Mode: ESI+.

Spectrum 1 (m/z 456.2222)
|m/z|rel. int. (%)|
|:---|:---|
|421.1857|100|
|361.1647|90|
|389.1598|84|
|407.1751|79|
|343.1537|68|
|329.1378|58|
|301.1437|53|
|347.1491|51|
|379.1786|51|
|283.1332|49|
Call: Fragment formulas: 421.1857 C22H29O8+, 361.1647 C20H25O6+. Likely formula C22H30O9 ([M+NH4]+, ion C22H34NO9+). (p = 0.95). Observed at 451 s.

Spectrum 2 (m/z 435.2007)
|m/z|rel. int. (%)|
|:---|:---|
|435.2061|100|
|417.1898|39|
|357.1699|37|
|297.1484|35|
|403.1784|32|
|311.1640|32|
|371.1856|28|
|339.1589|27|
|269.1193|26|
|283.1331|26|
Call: Fragment formulas: 417.1898 C23H29O7+, 357.1699 C21H25O5+. Likely formula C23H30O8 ([M+H]+, ion C23H31O8+). Class: Prenol lipids. (p = 0.94). Observed at 457 s.

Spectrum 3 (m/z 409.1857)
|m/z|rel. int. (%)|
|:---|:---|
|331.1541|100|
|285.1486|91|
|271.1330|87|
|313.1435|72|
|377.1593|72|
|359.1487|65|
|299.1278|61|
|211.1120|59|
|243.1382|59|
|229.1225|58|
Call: Unknown. Observed at 469 s.

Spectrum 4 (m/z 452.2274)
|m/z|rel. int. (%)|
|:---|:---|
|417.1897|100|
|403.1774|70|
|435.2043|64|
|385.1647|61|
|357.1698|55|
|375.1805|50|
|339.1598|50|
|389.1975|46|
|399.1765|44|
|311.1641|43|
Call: Fragment formulas: 417.1897 C23H29O7+, 385.1647 C22H25O6+. Likely formula C23H30O8 ([M+NH4]+, ion C23H34NO8+). Class: Prenol lipids. (p = 0.97). Observed at 482 s.

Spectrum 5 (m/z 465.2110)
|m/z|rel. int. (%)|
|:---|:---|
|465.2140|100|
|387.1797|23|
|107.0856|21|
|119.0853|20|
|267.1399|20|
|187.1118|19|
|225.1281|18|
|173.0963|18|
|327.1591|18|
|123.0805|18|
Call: Main product ions: 387.1797 C22H27O6+, 225.1281 C16H17O+, 187.1118 C13H15O+, 173.0963 C12H13O+, 119.0853 C9H11+, 107.0856 C8H11+. Best ion formula, uncertain: C24H33O9+. (p = 0.81). Observed at 500 s.

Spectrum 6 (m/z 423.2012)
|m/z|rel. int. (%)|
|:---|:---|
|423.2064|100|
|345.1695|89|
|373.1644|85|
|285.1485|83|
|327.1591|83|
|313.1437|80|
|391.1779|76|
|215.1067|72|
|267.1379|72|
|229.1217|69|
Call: Fragments: 373.1644 C21H25O6+, 345.1695 C20H25O5+, 285.1485 C18H21O3+. Likely formula C22H30O8 ([M+H]+, ion C22H31O8+). (p = 0.92). Observed at 506 s.

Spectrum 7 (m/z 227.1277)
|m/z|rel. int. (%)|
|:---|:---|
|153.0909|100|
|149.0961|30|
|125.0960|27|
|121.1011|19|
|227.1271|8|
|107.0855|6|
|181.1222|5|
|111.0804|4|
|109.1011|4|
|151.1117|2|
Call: Composition C12H19O4+; not identified further. (p = 1.00). Observed at 507 s.

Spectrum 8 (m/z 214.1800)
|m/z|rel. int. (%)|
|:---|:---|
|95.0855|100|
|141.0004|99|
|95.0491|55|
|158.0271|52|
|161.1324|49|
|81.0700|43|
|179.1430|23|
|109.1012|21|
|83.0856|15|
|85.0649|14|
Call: Assigned ions: 161.1324 C12H17+, 95.0855 C7H11+, 95.0491 C6H7O+. Composition C12H24NO2+; not identified further. (p = 0.91). Observed at 518 s.

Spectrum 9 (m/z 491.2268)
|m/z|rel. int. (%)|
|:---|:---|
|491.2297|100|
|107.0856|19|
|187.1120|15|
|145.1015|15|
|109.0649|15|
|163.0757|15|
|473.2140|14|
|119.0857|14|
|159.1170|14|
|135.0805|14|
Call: Fragments: 187.1120 C13H15O+, 163.0757 C10H11O2+, 145.1015 C11H13+, 119.0857 C9H11+, 109.0649 C7H9O+, 107.0856 C8H11+. Best ion formula, uncertain: C26H35O9+. (p = 0.83). Observed at 521 s.
Possible structures for C26H34O9 [M+H]+ (probability): 4-Ketoretinoic acid glucuronide, CC(C=CC1=C(C)C(=O)CCC1(C)C)=CC=CC(C)=CC(=O)OC1OC(C(=O)O)C(O)C(O)C1O 13%; 4-Oxo-9-cis-retinoyl-beta-glucuronide, CC(C=CC1=C(C)CCC(=O)C1(C)C)=CC=CC(C)=CC(=O)OC1OC(C(=O)O)C(O)C(O)C1O 6%; not listed 81%

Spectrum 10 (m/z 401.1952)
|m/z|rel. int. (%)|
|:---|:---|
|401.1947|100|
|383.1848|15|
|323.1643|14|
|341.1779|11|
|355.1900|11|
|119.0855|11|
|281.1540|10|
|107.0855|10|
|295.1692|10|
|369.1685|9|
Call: Fragments: 383.1848 C23H27O5+, 355.1900 C22H27O4+, 323.1643 C21H23O3+, 119.0855 C9H11+. Composition C23H29O6+; not identified further. (p = 0.98). Observed at 533 s.

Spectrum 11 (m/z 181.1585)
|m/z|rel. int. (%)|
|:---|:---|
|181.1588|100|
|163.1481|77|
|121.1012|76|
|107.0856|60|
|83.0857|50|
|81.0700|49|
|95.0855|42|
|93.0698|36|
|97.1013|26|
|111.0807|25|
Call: Composition C12H21O+; not identified further. (p = 1.00). Observed at 549 s.

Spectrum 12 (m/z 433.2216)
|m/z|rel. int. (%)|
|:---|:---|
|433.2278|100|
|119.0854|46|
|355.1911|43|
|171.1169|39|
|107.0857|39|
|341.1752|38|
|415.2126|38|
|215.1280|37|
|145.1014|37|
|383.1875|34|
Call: Fragments: 355.1911 C22H27O4+, 171.1169 C13H15+, 119.0854 C9H11+, 107.0857 C8H11+. Composition C24H33O7+; not identified further. (p = 0.99). Observed at 552 s.

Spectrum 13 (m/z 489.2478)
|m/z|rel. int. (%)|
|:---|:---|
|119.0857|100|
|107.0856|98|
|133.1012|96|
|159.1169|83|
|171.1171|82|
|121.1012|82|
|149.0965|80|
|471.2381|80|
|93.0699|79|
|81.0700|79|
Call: Fragments: 119.0857 C9H11+, 107.0856 C8H11+. Composition C27H37O8+; not identified further. (p = 1.00). Observed at 559 s.

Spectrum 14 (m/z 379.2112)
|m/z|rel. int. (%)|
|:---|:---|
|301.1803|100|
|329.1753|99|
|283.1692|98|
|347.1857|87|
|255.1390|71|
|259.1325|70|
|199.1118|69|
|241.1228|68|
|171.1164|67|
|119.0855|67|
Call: Fragments: 329.1753 C20H25O4+, 301.1803 C19H25O3+, 283.1692 C19H23O2+. Composition C21H31O6+; not identified further. (p = 1.00). Observed at 564 s.

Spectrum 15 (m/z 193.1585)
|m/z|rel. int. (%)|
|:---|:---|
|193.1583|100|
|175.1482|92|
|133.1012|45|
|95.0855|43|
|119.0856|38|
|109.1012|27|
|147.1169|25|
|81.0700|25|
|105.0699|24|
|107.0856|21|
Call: Peaks explained: 175.1482 C13H19+, 133.1012 C10H13+, 119.0856 C9H11+, 95.0855 C7H11+. Composition C13H21O+; not identified further. Possibly formed in the source. (p = 1.00). Observed at 565 s.

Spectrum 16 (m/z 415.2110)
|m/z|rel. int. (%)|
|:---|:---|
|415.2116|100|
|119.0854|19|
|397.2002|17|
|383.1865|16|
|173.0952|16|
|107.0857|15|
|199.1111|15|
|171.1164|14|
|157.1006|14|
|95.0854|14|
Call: Main product ions: 397.2002 C24H29O5+, 119.0854 C9H11+. Composition C24H31O6+; not identified further. (p = 1.00). Observed at 569 s.

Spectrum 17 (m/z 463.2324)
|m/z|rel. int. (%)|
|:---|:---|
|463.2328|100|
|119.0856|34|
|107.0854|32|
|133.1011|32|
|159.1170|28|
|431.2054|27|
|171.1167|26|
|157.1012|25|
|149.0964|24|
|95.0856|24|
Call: Fragment formulas: 159.1170 C12H15+, 133.1011 C10H13+, 119.0856 C9H11+, 107.0854 C8H11+. Composition C25H35O8+; not identified further. (p = 0.97). Observed at 576 s.

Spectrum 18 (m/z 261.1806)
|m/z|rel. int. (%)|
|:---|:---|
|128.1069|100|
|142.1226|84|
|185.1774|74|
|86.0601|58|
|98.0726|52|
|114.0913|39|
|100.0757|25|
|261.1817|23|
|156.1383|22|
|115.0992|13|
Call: Fragment formulas: 142.1226 C8H16NO+, 128.1069 C7H14NO+. Likely formula C12H24N2O4 ([M+H]+, ion C12H25N2O4+). (p = 0.91). Observed at 579 s.

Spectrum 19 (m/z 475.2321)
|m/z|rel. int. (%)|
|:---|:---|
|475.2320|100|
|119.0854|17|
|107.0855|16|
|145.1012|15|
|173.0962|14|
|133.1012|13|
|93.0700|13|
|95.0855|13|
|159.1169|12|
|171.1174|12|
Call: Peaks explained: 173.0962 C12H13O+, 145.1012 C11H13+, 119.0854 C9H11+, 107.0855 C8H11+. Composition C26H35O8+; not identified further. (p = 0.99). Observed at 584 s.
Possible structures for C26H34O8 [M+H]+ (probability): Terretonin D, C=C1CC2C3(C)CCC(=O)C(C)(C)C3C(=O)C(O)C2(C)C2C(=O)OC(C)(C(=O)OC)C(=O)C12C 39%; Terreustoxin E, C=C1CC2C3(C)CCC(=O)C(C)(C)C3C(=O)C(O)C2(C)C2(C(=O)OC)C(=O)C(C)OC(=O)C12C 20%; not listed 41%

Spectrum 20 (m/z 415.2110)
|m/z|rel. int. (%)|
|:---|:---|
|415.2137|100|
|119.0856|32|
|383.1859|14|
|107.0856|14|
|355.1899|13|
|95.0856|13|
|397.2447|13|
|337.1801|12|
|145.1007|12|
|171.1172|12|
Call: Peaks explained: 383.1859 C23H27O5+, 355.1899 C22H27O4+, 119.0856 C9H11+, 107.0856 C8H11+. Composition C24H31O6+; not identified further. (p = 1.00). Observed at 594 s.

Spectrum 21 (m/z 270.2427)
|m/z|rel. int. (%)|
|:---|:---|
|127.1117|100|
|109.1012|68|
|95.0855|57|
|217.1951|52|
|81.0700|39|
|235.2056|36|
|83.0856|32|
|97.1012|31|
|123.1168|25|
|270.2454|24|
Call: Peaks explained: 235.2056 C16H27O+, 217.1951 C16H25+, 127.1117 C8H15O+, 109.1012 C8H13+, 95.0855 C7H11+, 81.0700 C6H9+. Composition C16H32NO2+; not identified further. (p = 0.99). Observed at 598 s.

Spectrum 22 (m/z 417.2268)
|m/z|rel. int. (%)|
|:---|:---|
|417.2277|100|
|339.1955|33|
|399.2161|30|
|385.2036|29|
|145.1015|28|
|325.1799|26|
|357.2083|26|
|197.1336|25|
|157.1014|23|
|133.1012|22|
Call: Assigned ions: 399.2161 C24H31O5+, 339.1955 C22H27O3+, 325.1799 C21H25O3+, 145.1015 C11H13+. Composition C24H33O6+; not identified further. (p = 1.00). Observed at 601 s.
Possible structures for C24H32O6 [M+H]+ (probability): Asperterpene F, C=C1CC2C3(C)CCC(=O)C(C)(C)C3C(=O)C(O)C2(C)C2C(=O)OC(C)C(=O)C12C 8%; Okilactomycin, C=C1C(=O)C2(C)C(=O)OC34CC(C)C(C(=O)O)=CC3CCCC(C)CC(C)C1OC24 4%; not listed 88%

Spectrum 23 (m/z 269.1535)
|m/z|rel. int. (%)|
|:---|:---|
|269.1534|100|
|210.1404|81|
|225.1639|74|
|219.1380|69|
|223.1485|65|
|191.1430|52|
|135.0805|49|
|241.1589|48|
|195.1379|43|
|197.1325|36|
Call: Composition C18H21O2+; not identified further. (p = 1.00). Observed at 601 s.

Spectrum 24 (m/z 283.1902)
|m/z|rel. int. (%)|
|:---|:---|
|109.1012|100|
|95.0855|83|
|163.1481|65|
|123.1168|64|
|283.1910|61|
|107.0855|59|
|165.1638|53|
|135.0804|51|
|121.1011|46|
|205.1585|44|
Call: Assigned ions: 163.1481 C12H19+, 109.1012 C8H13+, 95.0855 C7H11+. Likely formula C16H26O4 ([M+H]+, ion C16H27O4+). (p = 0.84). Observed at 608 s.

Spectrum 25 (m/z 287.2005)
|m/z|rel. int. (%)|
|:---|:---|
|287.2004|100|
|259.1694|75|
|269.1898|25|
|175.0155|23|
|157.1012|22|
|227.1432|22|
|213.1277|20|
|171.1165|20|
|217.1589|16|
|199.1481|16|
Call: Peaks explained: 269.1898 C19H25O+, 259.1694 C17H23O2+, 227.1432 C16H19O+, 157.1012 C12H13+. Composition C19H27O2+; not identified further. (p = 1.00). Observed at 614 s.

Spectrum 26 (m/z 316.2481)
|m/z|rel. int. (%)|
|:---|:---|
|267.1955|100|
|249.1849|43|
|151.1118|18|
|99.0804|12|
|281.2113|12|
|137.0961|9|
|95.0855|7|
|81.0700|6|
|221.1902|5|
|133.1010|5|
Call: Assigned ions: 281.2113 C17H29O3+, 267.1955 C16H27O3+, 249.1849 C16H25O2+, 151.1118 C10H15O+, 137.0961 C9H13O+, 99.0804 C6H11O+. Composition C17H34NO4+; not identified further. (p = 1.00). Observed at 614 s.

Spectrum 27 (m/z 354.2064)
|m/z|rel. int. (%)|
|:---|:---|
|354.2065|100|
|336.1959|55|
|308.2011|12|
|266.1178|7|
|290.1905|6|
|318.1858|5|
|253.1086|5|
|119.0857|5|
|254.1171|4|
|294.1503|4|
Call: Assigned ions: 336.1959 C22H26NO2+, 308.2011 C21H26NO+, 290.1905 C21H24N+, 266.1178 C17H16NO2+. Composition C22H28NO3+; not identified further. (p = 1.00). Observed at 615 s.

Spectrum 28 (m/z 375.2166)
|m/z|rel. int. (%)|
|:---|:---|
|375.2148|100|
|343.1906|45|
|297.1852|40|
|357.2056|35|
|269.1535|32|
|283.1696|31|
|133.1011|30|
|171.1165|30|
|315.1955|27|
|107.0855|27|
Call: Composition C22H31O5+; not identified further. (p = 1.00). Observed at 615 s.

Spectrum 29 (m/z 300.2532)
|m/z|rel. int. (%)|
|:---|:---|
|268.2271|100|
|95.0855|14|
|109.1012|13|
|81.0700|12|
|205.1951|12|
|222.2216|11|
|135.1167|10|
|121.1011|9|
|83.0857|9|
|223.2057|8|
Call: Fragments: 268.2271 C16H30NO2+, 222.2216 C15H28N+, 205.1951 C15H25+, 109.1012 C8H13+, 95.0855 C7H11+, 81.0700 C6H9+. Likely formula C17H33NO3 ([M+H]+, ion C17H34NO3+). (p = 0.99). Observed at 617 s.

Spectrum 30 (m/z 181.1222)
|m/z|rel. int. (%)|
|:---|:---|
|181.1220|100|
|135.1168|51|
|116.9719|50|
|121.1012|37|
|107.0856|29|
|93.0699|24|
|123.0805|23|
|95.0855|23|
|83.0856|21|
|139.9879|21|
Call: Assigned ions: 135.1168 C10H15+, 121.1012 C9H13+, 107.0856 C8H11+, 93.0699 C7H9+. Composition C11H17O2+; not identified further. (p = 1.00). Observed at 618 s.

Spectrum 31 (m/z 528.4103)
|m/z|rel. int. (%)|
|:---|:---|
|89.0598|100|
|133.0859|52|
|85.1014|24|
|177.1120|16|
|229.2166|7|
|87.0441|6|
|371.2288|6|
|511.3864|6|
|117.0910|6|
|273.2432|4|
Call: Assigned ions: 177.1120 C8H17O4+, 133.0859 C6H13O3+, 89.0598 C4H9O2+, 85.1014 C6H13+. Likely formula C26H54O9 ([M+NH4]+, ion C26H58NO9+). Class: Organooxygen compounds. (p = 0.97). Observed at 620 s.
Possible structures for C26H54O9 [M+NH4]+ (probability): CCCCCCCCCCOCCOCCOCCOCCOCCOCCOCCOCCO 46%; CC(C)CCCCCCCOCCOCCOCCOCCOCCOCCOCCOCCO 5%; not listed 49%

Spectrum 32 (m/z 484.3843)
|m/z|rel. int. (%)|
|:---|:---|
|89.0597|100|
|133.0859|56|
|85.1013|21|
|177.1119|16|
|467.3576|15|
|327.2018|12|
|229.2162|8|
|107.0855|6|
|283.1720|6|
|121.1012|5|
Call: Main product ions: 177.1119 C8H17O4+, 133.0859 C6H13O3+, 89.0597 C4H9O2+, 85.1013 C6H13+. Likely formula C24H50O8 ([M+NH4]+, ion C24H54NO8+). Class: Organooxygen compounds. (p = 0.97). Observed at 622 s.
Possible structures for C24H50O8 [M+NH4]+ (probability): CCCCCCCCCCOCCOCCOCCOCCOCCOCCOCCO 50%; not listed 50%

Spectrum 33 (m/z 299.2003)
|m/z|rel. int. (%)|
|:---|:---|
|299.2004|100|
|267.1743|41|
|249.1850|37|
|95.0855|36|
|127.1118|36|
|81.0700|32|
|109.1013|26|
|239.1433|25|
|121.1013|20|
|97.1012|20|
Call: Fragments: 267.1743 C19H23O+, 249.1850 C16H25O2+, 95.0855 C7H11+. Composition C20H27O2+; not identified further. (p = 1.00). Observed at 626 s.

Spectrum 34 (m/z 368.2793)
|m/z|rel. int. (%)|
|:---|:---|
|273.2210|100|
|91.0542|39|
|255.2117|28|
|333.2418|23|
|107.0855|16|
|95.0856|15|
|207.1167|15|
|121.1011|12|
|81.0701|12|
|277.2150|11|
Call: Fragment formulas: 333.2418 C21H33O3+, 273.2210 C19H29O+, 255.2117 C19H27+, 107.0855 C8H11+, 95.0856 C7H11+, 91.0542 C7H7+. Likely formula C21H34O4 ([M+NH4]+, ion C21H38NO4+). (p = 0.98). Observed at 626 s.

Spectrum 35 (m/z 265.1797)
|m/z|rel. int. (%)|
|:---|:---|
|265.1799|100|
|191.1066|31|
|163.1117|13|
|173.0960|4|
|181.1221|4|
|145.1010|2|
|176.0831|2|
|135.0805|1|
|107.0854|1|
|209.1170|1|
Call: Fragment formulas: 191.1066 C12H15O2+, 181.1221 C11H17O2+, 163.1117 C11H15O+. Composition C16H25O3+; not identified further. (p = 0.99). Observed at 628 s.

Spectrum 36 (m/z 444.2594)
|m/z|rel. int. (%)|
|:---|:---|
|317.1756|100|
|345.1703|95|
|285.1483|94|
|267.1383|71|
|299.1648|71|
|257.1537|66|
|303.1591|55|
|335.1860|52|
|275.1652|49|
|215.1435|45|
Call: Peaks explained: 345.1703 C20H25O5+, 335.1860 C19H27O5+, 317.1756 C19H25O4+, 299.1648 C19H23O3+, 215.1435 C15H19O+. Composition C22H38NO8+; not identified further. (p = 0.99). Observed at 630 s.

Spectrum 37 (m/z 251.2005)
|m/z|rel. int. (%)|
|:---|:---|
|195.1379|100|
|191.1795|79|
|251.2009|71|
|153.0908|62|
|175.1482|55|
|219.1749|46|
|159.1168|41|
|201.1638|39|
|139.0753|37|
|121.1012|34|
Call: Main product ions: 219.1749 C15H23O+, 201.1638 C15H21+, 195.1379 C12H19O2+, 191.1795 C14H23+, 175.1482 C13H19+, 153.0908 C9H13O2+. Likely formula C16H26O2 ([M+H]+, ion C16H27O2+). (p = 0.91). Observed at 632 s.

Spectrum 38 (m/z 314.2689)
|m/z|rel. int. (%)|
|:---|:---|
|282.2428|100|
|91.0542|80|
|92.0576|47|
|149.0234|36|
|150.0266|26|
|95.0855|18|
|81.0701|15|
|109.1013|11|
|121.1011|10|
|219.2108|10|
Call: Main product ions: 282.2428 C17H32NO2+, 121.1011 C9H13+, 109.1013 C8H13+, 95.0855 C7H11+, 91.0542 C7H7+, 81.0701 C6H9+. Likely formula C18H35NO3 ([M+H]+, ion C18H36NO3+). (p = 0.91). Observed at 633 s.

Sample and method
Source given for the study: environmental samples
MS platform: Q Exactive
Preparation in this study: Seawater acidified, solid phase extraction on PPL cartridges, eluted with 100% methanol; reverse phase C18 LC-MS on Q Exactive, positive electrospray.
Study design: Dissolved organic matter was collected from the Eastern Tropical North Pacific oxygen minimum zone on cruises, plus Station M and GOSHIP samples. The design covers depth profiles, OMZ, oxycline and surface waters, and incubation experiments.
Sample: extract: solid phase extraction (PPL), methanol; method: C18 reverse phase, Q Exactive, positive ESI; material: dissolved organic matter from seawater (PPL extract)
Data set: Lab ETNP 2017 and 2018
